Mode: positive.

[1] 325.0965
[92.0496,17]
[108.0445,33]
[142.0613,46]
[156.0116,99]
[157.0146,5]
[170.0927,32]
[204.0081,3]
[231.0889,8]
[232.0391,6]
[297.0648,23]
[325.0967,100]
C13H17N4O4S+; most likely C13H16N4O4S as [M+H]+. No structure assigned. Class: Benzene and substituted derivatives. Elutes at 2.9 min.
Peak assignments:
- 92.0496 C6H6N+
- 108.0445 C6H6NO+
- 142.0613 C5H8N3O2+
- 156.0116 C6H6NO2S+
- 170.0927 C7H12N3O2+
- 231.0889 C11H11N4O2+ loss of C2H6O2S
- 232.0391 C7H10N3O4S+ loss of C6H7N
- 297.0648 C11H13N4O4S+ loss of C2H4
- 325.0967 C13H17N4O4S+ precursor
Possible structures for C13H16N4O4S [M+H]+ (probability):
- CCOc1nc(NS(=O)(=O)c2ccc(N)cc2)cc(OC)n1 (in silico) 9%
- CCOc1cc(NS(=O)(=O)c2ccc(N)cc2)nc(OC)n1 (in silico) 5%
- CCOc1cc(OC)nc(NS(=O)(=O)c2ccc(N)cc2)n1 (in silico) 3%
- other 83%

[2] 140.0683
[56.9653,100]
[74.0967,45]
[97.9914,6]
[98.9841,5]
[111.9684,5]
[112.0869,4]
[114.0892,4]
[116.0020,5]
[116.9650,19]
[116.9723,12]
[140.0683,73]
Unassigned. Elutes at 2.4 min.

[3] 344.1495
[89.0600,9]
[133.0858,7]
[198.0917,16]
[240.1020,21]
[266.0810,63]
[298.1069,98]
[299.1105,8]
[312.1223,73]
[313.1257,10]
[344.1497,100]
C19H22NO5+; most likely C19H21NO5 as [M+H]+. No structure assigned. Elutes at 2.3 min.
Peak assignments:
- 198.0917 C13H12NO+
- 240.1020 C15H14NO2+
- 266.0810 C16H12NO3+ loss of C3H10O2
- 298.1069 C17H16NO4+ loss of C2H6O
- 312.1223 C18H18NO4+ loss of CH4O
- 344.1497 C19H22NO5+ precursor

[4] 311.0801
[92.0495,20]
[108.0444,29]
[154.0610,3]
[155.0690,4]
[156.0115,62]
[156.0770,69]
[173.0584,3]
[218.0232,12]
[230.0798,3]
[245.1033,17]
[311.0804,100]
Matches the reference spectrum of Sulfadimethoxine. Formula C12H14N4O4S, ion [M+H]+, structure COc1cc(NS(=O)(=O)c2ccc(N)cc2)nc(OC)n1. The isomer Sulfadoxine (COc1ncnc(NS(=O)(=O)c2ccc(N)cc2)c1OC) fits about as well. Elutes at 2.6 min.
Peak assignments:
- 92.0495 C6H6N+
- 108.0444 C6H6NO+
- 154.0610 C6H8N3O2+
- 156.0115 C6H6NO2S+
- 156.0770 C6H10N3O2+
- 218.0232 C6H8N3O4S+ loss of C6H7N
- 245.1033 C12H13N4O2+ loss of H2O2S
- 311.0804 C12H15N4O4S+ precursor

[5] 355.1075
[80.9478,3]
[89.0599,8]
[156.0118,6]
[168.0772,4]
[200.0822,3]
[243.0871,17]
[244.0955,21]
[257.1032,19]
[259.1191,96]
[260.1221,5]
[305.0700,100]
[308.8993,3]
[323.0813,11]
C14H19N4O5S+; most likely C14H18N4O5S as [M+H]+. No structure assigned. Elutes at 3.0 min.
Peak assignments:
- 89.0599 C4H9O2+
- 156.0118 C6H6NO2S+
- 243.0871 C12H11N4O2+
- 244.0955 C12H12N4O2+•
- 257.1032 C13H13N4O2+ loss of CH6O3S
- 259.1191 C13H15N4O2+ loss of CH4O3S
- 305.0700 C13H13N4O3S+ loss of CH6O2
- 323.0813 C13H15N4O4S+ loss of CH4O

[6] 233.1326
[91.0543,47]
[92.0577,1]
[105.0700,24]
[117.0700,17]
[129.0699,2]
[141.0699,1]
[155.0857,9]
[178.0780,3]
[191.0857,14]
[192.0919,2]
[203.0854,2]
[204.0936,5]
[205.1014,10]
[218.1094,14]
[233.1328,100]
Composition C18H17+; not identified further. Elutes at 3.0 min.
Peak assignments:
- 91.0543 C7H7+
- 105.0700 C8H9+
- 117.0700 C9H9+
- 129.0699 C10H9+
- 155.0857 C12H11+ loss of C6H6
- 191.0857 C15H11+ loss of C3H6
- 203.0854 C16H11+ loss of C2H6
- 204.0936 C16H12+•
- 205.1014 C16H13+ loss of C2H4
- 218.1094 C17H14+•
- 233.1328 C18H17+ precursor

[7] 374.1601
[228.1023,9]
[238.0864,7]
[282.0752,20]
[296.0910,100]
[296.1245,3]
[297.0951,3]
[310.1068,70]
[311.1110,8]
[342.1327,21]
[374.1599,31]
C20H24NO6+; most likely C20H23NO6 as [M+H]+. No structure assigned. Elutes at 2.2 min.
Peak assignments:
- 228.1023 C14H14NO2+
- 238.0864 C15H12NO2+
- 296.0910 C17H14NO4+ loss of C3H10O2
- 310.1068 C18H16NO4+ loss of C2H8O2
- 342.1327 C19H20NO5+ loss of CH4O
- 374.1599 C20H24NO6+ precursor

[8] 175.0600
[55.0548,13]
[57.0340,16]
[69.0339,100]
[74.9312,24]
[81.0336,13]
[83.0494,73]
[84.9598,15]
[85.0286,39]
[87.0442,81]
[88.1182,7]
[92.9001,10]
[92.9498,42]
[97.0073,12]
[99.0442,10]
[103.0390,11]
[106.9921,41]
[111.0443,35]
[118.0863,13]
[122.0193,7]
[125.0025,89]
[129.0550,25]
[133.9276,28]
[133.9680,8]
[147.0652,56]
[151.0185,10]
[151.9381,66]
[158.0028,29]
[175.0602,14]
Composition C7H11O5+; not identified further. Elutes at 2.5 min.
Peak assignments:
- 55.0548 C4H7+
- 57.0340 C3H5O+
- 69.0339 C4H5O+
- 81.0336 C5H5O+ loss of C2H6O4
- 83.0494 C5H7O+ loss of C2H4O4
- 85.0286 C4H5O2+ loss of C3H6O3
- 87.0442 C4H7O2+ loss of C3H4O3
- 99.0442 C5H7O2+ loss of C2H4O3
- 103.0390 C4H7O3+ loss of C3H4O2
- 111.0443 C6H7O2+ loss of CH2O2 + H2O
- 129.0550 C6H9O3+ loss of CH2O2
- 147.0652 C6H11O4+ loss of CO
- 175.0602 C7H11O5+ precursor
Possible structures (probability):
- O=COC1COC2C(O)COC12 as [M+H]+ 29%
- O=COC(CO)C1OCC(O)C1O as [M+H-H2O]+ 6%
- [2-(3,4-dihydroxyoxolan-2-yl)-2-hydroxyethyl] formate, O=COCC(O)C1OCC(O)C1O as [M+H-H2O]+ 3%
- other 62%

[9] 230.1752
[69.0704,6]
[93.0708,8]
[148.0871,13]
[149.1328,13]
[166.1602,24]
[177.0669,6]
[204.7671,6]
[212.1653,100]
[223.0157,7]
C12H24NO3+; most likely C12H23NO3 as [M+H]+. No structure assigned. Elutes at 2.8 min.
Peak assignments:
- 69.0704 C5H9+
- 93.0708 C7H9+
- 149.1328 C11H17+ loss of CH7NO3
- 166.1602 C11H20N+ loss of CH2O2 + H2O
- 212.1653 C12H22NO2+ loss of H2O

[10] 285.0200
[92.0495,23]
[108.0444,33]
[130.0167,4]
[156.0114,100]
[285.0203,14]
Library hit: Sulfachloropyridazine; C10H9ClN4O2S; [M+H]+; Nc1ccc(S(=O)(=O)Nc2ccc(Cl)nn2)cc1. Elutes at 2.1 min.
Peak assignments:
- 92.0495 C6H6N+ (piece *c1ccc(N)cc1)
- 108.0444 C6H6NO+
- 130.0167 C4H5ClN3+ (piece *Nc1ccc(Cl)nn1)
- 156.0114 C6H6NO2S+ (piece *S(=O)(=O)c1ccc(N)cc1)
- 285.0203 C10H10ClN4O2S+ precursor

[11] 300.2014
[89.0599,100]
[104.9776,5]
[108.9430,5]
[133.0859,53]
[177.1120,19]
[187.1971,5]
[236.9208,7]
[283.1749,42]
[M+NH4]+ of C12H26O7: Hexaethylene glycol, OCCOCCOCCOCCOCCOCCO. Elutes at 2.0 min.
Peak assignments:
- 89.0599 C4H9O2+ (piece *CCOCCO)
- 133.0859 C6H13O3+ (piece *CCOCCOCCO)
- 283.1749 C12H27O7+ loss of NH3
Possible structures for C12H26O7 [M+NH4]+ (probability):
- Hexaethylene glycol, OCCOCCOCCOCCOCCOCCO 93%
- other 7%

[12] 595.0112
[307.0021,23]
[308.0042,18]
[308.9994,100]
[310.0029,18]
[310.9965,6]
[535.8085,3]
No annotation. Elutes at 2.2 min.

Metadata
MS platform: Q Exactive
Preparation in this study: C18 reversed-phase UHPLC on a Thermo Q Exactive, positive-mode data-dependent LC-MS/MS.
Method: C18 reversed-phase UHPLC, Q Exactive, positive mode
Run type: standard
Material: standard mix
Project: EMP 500 Metabolomics
